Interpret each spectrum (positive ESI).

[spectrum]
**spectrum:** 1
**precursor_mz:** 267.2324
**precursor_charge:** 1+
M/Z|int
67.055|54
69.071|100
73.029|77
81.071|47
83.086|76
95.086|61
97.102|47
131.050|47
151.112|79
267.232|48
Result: Likely formula C17H30O2 ([M+H]+, ion C17H31O2+). Retention time: 1244 s.
Fragment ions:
  267.232 = C17H31O2+ precursor
  151.112 = C10H15O+
  97.102 = C7H13+
  95.086 = C7H11+
  83.086 = C6H11+
  81.071 = C6H9+
  73.029 = C3H5O2+
  69.071 = C5H9+
  67.055 = C5H7+

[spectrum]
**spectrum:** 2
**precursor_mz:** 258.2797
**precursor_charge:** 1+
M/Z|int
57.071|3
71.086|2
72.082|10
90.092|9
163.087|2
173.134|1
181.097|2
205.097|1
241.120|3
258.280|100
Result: Composition C16H36NO+; not identified further. Likely class: Organonitrogen compounds. Retention time: 1246 s.
Fragment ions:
  258.280 = C16H36NO+ precursor
  90.092 = C4H12NO+
  72.082 = C4H10N+
  71.086 = C5H11+
  57.071 = C4H9+

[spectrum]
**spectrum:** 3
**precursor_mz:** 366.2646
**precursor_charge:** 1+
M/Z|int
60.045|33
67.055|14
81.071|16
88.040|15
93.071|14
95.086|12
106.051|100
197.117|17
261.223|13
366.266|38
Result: Likely formula C21H35NO4 ([M+H]+, ion C21H36NO4+). Likely class: Carboxylic acids and derivatives. Retention time: 1248 s.
Fragment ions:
  366.266 = C21H36NO4+ precursor
  261.223 = C18H29O+
  197.117 = C11H17O3+
  106.051 = C3H8NO3+
  95.086 = C7H11+
  93.071 = C7H9+
  88.040 = C3H6NO2+
  81.071 = C6H9+
  67.055 = C5H7+
  60.045 = C2H6NO+

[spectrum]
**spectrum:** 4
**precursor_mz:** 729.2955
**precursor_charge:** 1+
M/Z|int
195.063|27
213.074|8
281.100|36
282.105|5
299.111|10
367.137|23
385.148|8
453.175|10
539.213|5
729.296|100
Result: Likely formula C32H50O17 ([M+Na]+, ion C32H50NaO17+). Likely class: Carboxylic acids and derivatives. Retention time: 1253 s.
Fragment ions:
  729.296 = C32H50NaO17+ precursor
  539.213 = C24H36NaO12+
  453.175 = C20H30NaO10+
  385.148 = C16H26NaO9+
  367.137 = C16H24NaO8+
  299.111 = C12H20NaO7+
  281.100 = C12H18NaO6+
  213.074 = C8H14NaO5+
  195.063 = C8H12NaO4+
Ranked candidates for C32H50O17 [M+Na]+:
  CC(O)CC(=O)OC(C)CC(=O)OC(C)CC(=O)OC(C)CC(=O)OC(C)CC(=O)OC(C)CC(=O)OC(C)CC(=O)OC(C)CC(=O)O (in silico), p=0.23
  something else, p=0.77

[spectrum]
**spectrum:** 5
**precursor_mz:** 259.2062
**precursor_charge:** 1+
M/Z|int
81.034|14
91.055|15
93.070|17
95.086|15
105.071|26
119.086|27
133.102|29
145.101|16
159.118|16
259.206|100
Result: Composition C18H27O+; not identified further. Retention time: 1253 s.
Fragment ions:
  259.206 = C18H27O+ precursor
  159.118 = C12H15+
  145.101 = C11H13+
  133.102 = C10H13+
  119.086 = C9H11+
  105.071 = C8H9+
  95.086 = C7H11+
  93.070 = C7H9+
  91.055 = C7H7+
  81.034 = C5H5O+

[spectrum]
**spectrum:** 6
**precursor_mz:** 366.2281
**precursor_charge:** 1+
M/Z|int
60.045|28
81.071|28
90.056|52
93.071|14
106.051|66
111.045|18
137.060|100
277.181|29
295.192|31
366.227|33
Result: Composition C20H32NO5+; not identified further. Retention time: 1267 s.
Fragment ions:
  366.227 = C20H32NO5+ precursor
  295.192 = C17H27O4+ (C3H5NO lost)
  277.181 = C17H25O3+ (C3H7NO2 lost)
  137.060 = C8H9O2+
  111.045 = C6H7O2+
  106.051 = C3H8NO3+
  93.071 = C7H9+
  90.056 = C3H8NO2+
  81.071 = C6H9+
  60.045 = C2H6NO+

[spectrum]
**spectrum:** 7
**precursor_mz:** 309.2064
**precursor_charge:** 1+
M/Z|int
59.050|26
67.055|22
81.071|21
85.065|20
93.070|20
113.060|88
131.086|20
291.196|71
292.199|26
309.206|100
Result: Composition C18H29O4+; not identified further. Retention time: 1271 s.
Fragment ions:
  309.206 = C18H29O4+ precursor
  131.086 = C10H11+
  113.060 = C6H9O2+
  93.070 = C7H9+
  85.065 = C5H9O+
  81.071 = C6H9+
  67.055 = C5H7+
  59.050 = C3H7O+

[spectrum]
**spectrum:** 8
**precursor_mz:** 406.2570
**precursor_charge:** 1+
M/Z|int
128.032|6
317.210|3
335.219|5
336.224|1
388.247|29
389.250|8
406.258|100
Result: Likely formula C21H37NO5 ([M+Na]+, ion C21H37NNaO5+). Retention time: 1272 s.
Fragment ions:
  406.258 = C21H37NNaO5+ precursor
  388.247 = C21H35NNaO4+ (H2O lost)
  317.210 = C18H30NaO3+ (C3H7NO2 lost)
  128.032 = C3H7NNaO3+

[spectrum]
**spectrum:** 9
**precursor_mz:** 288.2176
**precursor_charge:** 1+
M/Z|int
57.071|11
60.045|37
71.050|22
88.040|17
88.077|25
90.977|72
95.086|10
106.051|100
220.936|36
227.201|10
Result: Composition C15H30NO4+; not identified further. Likely class: Carboxylic acids and derivatives. Retention time: 1276 s.
Fragment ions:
  227.201 = C14H27O2+ (CH3NO2 lost)
  106.051 = C3H8NO3+
  95.086 = C7H11+
  88.077 = C4H10NO+
  88.040 = C3H6NO2+
  71.050 = C4H7O+
  60.045 = C2H6NO+
  57.071 = C4H9+

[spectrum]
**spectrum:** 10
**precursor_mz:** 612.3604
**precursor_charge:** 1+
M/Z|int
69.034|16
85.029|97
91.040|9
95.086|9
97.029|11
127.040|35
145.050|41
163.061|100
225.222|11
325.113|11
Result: Likely formula C28H50O13 ([M+NH4]+, ion C28H54NO13+). Retention time: 1277 s.
Fragment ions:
  225.222 = C15H29O+
  163.061 = C6H11O5+
  145.050 = C6H9O4+
  127.040 = C6H7O3+
  97.029 = C5H5O2+
  95.086 = C7H11+
  91.040 = C3H7O3+
  85.029 = C4H5O2+
  69.034 = C4H5O+

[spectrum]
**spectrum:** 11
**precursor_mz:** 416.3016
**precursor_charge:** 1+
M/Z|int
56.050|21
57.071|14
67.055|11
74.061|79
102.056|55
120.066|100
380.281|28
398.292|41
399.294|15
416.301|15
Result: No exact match. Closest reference: 3-hydroxytetradecanoyl homoserine, CCCCCCCCCCCC(O)CC(=O)NC(CCO)C(=O)O ([M+H]+ 346.2588), shifted by +70.0419 (+C4H6O). (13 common, 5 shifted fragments) Formula C22H41NO6, [M+H]+. The scaffold is a hypothesis. Retention time: 1278 s.
Fragment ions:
  416.301 = C22H42NO6+ precursor
  398.292 = C22H40NO5+ (H2O lost)
  380.281 = C22H38NO4+ (2 H2O lost)
  120.066 = C4H10NO3+
  102.056 = C4H8NO2+
  74.061 = C3H8NO+
  67.055 = C5H7+
  57.071 = C4H9+
  56.050 = C3H6N+

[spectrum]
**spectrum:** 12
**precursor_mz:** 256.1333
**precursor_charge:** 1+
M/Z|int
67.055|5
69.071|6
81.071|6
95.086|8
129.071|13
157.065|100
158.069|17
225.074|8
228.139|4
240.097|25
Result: Composition C16H18NO2+; not identified further. Retention time: 1278 s.
Fragment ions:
  228.139 = C15H18NO+ (CO lost)
  157.065 = C11H9O+ (C5H9NO lost)
  129.071 = C10H9+
  95.086 = C7H11+
  81.071 = C6H9+
  69.071 = C5H9+
  67.055 = C5H7+

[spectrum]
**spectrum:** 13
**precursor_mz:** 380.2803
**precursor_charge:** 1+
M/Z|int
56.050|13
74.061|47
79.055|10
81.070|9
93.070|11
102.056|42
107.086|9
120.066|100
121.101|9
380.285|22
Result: Composition C22H38NO4+; not identified further. Likely class: Carboxylic acids and derivatives. May be an in-source fragment. Retention time: 1278 s.
Fragment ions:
  380.285 = C22H38NO4+ precursor
  121.101 = C9H13+
  120.066 = C4H10NO3+
  107.086 = C8H11+
  102.056 = C4H8NO2+
  93.070 = C7H9+
  81.070 = C6H9+
  79.055 = C6H7+
  74.061 = C3H8NO+
  56.050 = C3H6N+

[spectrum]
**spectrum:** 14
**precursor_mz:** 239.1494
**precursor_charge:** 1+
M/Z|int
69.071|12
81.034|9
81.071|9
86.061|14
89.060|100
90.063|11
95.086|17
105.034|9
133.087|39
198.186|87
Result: Likely formula C10H22O6 ([M+H]+, ion C10H23O6+). Retention time: 1283 s.
Fragment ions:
  133.087 = C6H13O3+
  105.034 = C7H5O+
  95.086 = C7H11+
  89.060 = C4H9O2+
  81.071 = C6H9+
  81.034 = C5H5O+
  69.071 = C5H9+
Ranked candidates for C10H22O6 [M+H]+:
  pentaethylene glycol, OCCOCCOCCOCCOCCO, p=0.43
  something else, p=0.57

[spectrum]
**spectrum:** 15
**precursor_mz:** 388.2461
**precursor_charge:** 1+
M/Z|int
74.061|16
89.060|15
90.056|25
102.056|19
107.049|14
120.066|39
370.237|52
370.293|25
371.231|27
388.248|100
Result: Likely formula C21H35NO4 ([M+Na]+, ion C21H35NNaO4+). Likely class: Carboxylic acids and derivatives. This ion alone may not settle the call. Retention time: 1286 s.
Fragment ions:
  388.248 = C21H35NNaO4+ precursor
  370.237 = C21H33NNaO3+ (H2O lost)
  120.066 = C4H10NO3+
  107.049 = C7H7O+
  102.056 = C4H8NO2+
  90.056 = C3H8NO2+
  74.061 = C3H8NO+

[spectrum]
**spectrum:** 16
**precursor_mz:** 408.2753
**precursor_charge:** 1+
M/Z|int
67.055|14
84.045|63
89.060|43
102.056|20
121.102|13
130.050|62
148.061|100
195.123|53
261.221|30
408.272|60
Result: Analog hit: FA 19:2 amide of glutamic acid | [M+H]+ | delta -16.0313 | -CH4. (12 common, 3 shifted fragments) So [M+H]+ of C23H37NO5. Treat the relationship as a lead only. Retention time: 1286 s.
Fragment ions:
  408.272 = C23H38NO5+ precursor
  148.061 = C5H10NO4+
  130.050 = C5H8NO3+
  121.102 = C9H13+
  102.056 = C4H8NO2+
  84.045 = C4H6NO+
  67.055 = C5H7+

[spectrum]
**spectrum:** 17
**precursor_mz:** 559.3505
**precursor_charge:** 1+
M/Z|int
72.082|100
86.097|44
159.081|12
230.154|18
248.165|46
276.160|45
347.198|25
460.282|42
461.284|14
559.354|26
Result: Likely formula C30H46N4O6 ([M+H]+, ion C30H47N4O6+). Likely class: Peptidomimetics. Retention time: 1287 s.
Fragment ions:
  559.354 = C30H47N4O6+ precursor
  460.282 = C25H38N3O5+ (C5H9NO lost)
  347.198 = C19H27N2O4+
  276.160 = C16H22NO3+
  248.165 = C15H22NO2+
  230.154 = C15H20NO+
  159.081 = C11H11O+
  86.097 = C5H12N+
  72.082 = C4H10N+

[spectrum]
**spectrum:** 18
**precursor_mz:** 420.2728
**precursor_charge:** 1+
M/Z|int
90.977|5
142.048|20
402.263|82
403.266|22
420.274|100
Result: Likely formula C22H39NO5 ([M+Na]+, ion C22H39NNaO5+). Retention time: 1289 s.
Fragment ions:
  420.274 = C22H39NNaO5+ precursor
  402.263 = C22H37NNaO4+ (H2O lost)
  142.048 = C4H9NNaO3+

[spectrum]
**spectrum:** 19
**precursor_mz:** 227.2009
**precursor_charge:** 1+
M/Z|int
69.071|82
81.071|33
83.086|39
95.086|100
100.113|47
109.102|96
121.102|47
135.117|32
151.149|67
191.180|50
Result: Likely formula C14H26O2 ([M+H]+, ion C14H27O2+). Retention time: 1293 s.
Fragment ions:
  191.180 = C14H23+ (2 H2O lost)
  151.149 = C11H19+ (C3H8O2 lost)
  121.102 = C9H13+
  109.102 = C8H13+
  95.086 = C7H11+
  83.086 = C6H11+
  81.071 = C6H9+
  69.071 = C5H9+

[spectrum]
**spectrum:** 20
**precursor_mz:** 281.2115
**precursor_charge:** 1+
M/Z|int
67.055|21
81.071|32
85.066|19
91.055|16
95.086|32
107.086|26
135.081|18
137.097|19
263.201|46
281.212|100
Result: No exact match. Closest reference: FA 18:3;O ([M+H]+ 295.2268), shifted by -14.0157 (-CH2). 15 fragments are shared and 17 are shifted. Likely C17H28O3, observed as [M+H]+. Treat the relationship as a lead only. Retention time: 1295 s.
Fragment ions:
  281.212 = C17H29O3+ precursor
  263.201 = C17H27O2+ (H2O lost)
  137.097 = C9H13O+
  107.086 = C8H11+
  95.086 = C7H11+
  91.055 = C7H7+
  85.066 = C5H9O+
  81.071 = C6H9+
  67.055 = C5H7+

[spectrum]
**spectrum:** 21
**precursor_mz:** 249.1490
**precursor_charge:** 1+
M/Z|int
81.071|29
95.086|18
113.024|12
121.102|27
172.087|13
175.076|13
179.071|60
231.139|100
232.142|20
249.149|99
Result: Composition C15H21O3+; not identified further. Retention time: 1297 s.
Fragment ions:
  249.149 = C15H21O3+ precursor
  231.139 = C15H19O2+ (H2O lost)
  179.071 = C10H11O3+ (C5H10 lost)
  175.076 = C11H11O2+ (C4H10O lost)
  121.102 = C9H13+
  113.024 = C5H5O3+
  95.086 = C7H11+
  81.071 = C6H9+

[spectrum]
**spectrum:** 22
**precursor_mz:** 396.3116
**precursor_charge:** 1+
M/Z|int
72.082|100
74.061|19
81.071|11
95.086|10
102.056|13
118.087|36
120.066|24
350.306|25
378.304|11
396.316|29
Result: Composition C23H42NO4+; not identified further. Likely class: Carboxylic acids and derivatives. Retention time: 1300 s.
Fragment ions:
  396.316 = C23H42NO4+ precursor
  350.306 = C22H40NO2+ (CH2O2 lost)
  120.066 = C4H10NO3+
  118.087 = C5H12NO2+
  102.056 = C4H8NO2+
  95.086 = C7H11+
  81.071 = C6H9+
  74.061 = C3H8NO+
  72.082 = C4H10N+

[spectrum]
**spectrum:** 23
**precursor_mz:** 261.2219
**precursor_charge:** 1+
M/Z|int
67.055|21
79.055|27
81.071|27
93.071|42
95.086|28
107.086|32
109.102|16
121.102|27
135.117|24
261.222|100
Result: Composition C18H29O+; not identified further. Retention time: 1305 s.
Fragment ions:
  261.222 = C18H29O+ precursor
  135.117 = C10H15+
  121.102 = C9H13+
  109.102 = C8H13+
  107.086 = C8H11+
  95.086 = C7H11+
  93.071 = C7H9+
  81.071 = C6H9+
  79.055 = C6H7+
  67.055 = C5H7+

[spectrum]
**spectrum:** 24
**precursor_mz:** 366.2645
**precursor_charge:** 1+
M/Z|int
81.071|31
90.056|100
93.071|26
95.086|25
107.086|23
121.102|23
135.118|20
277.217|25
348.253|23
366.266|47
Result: Composition C21H36NO4+; not identified further. Likely class: Carboxylic acids and derivatives. Retention time: 1306 s.
Fragment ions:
  366.266 = C21H36NO4+ precursor
  277.217 = C18H29O2+ (C3H7NO2 lost)
  135.118 = C10H15+
  121.102 = C9H13+
  107.086 = C8H11+
  95.086 = C7H11+
  93.071 = C7H9+
  90.056 = C3H8NO2+
  81.071 = C6H9+

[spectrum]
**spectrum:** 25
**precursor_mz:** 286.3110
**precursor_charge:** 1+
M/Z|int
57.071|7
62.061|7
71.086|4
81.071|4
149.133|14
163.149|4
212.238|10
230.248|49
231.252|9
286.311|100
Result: Composition C18H40NO+; not identified further. Retention time: 1307 s.
Fragment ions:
  286.311 = C18H40NO+ precursor
  230.248 = C14H32NO+ (C4H8 lost)
  212.238 = C14H30N+ (C4H10O lost)
  81.071 = C6H9+
  71.086 = C5H11+
  62.061 = C2H8NO+
  57.071 = C4H9+

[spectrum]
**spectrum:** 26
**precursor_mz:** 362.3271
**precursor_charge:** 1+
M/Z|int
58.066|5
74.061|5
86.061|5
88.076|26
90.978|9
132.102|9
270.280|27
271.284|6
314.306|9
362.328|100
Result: Best ion formula, uncertain: C20H44NO4+. Retention time: 1312 s.
Fragment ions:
  362.328 = C20H44NO4+ precursor
  314.306 = C19H40NO2+ (CH4O2 lost)
  270.280 = C17H36NO+ (C3H8O3 lost)
  132.102 = C6H14NO2+
  88.076 = C4H10NO+
  86.061 = C4H8NO+
  74.061 = C3H8NO+
  58.066 = C3H8N+

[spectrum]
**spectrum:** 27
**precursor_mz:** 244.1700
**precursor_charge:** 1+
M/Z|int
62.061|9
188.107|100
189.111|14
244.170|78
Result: Composition C16H22NO+; not identified further. Retention time: 1312 s.
Fragment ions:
  244.170 = C16H22NO+ precursor
  188.107 = C12H14NO+ (C4H8 lost)
  62.061 = C2H8NO+
Ranked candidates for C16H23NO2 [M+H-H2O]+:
  Bufuralol, CCc1cccc2cc(C(O)CNC(C)(C)C)oc12, p=0.30
  something else, p=0.70

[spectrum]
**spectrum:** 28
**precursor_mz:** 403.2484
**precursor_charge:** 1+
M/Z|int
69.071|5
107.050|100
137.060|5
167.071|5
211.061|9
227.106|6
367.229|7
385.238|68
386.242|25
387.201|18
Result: Composition C24H35O5+; not identified further. Retention time: 1312 s.
Fragment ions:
  385.238 = C24H33O4+ (H2O lost)
  367.229 = C24H31O3+ (2 H2O lost)
  211.061 = C10H11O5+
  167.071 = C9H11O3+
  137.060 = C8H9O2+
  107.050 = C7H7O+
  69.071 = C5H9+

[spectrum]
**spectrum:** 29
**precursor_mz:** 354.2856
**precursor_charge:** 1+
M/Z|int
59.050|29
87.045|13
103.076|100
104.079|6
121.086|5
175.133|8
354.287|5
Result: Likely formula C17H36O6 ([M+NH4]+, ion C17H40NO6+). Retention time: 1317 s.
Fragment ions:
  354.287 = C17H40NO6+ precursor
  175.133 = C9H19O3+
  121.086 = C5H13O3+
  103.076 = C5H11O2+
  87.045 = C4H7O2+
  59.050 = C3H7O+
Ranked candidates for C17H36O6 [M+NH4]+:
  CCCCOCCOCCOCOCCOCCOCCCC, p=0.42
  something else, p=0.58

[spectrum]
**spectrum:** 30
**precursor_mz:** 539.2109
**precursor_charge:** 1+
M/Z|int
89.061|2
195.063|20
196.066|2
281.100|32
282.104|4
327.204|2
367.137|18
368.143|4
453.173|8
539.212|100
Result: Composition C24H36NaO12+; not identified further. Retention time: 1318 s.
Fragment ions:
  539.212 = C24H36NaO12+ precursor
  367.137 = C16H24NaO8+
  281.100 = C12H18NaO6+
  195.063 = C8H12NaO4+
  89.061 = C4H9O2+

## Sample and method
Sample origin: Cyrtopodium glutiniferum
Acquired on: Q Exactive Plus
Preparation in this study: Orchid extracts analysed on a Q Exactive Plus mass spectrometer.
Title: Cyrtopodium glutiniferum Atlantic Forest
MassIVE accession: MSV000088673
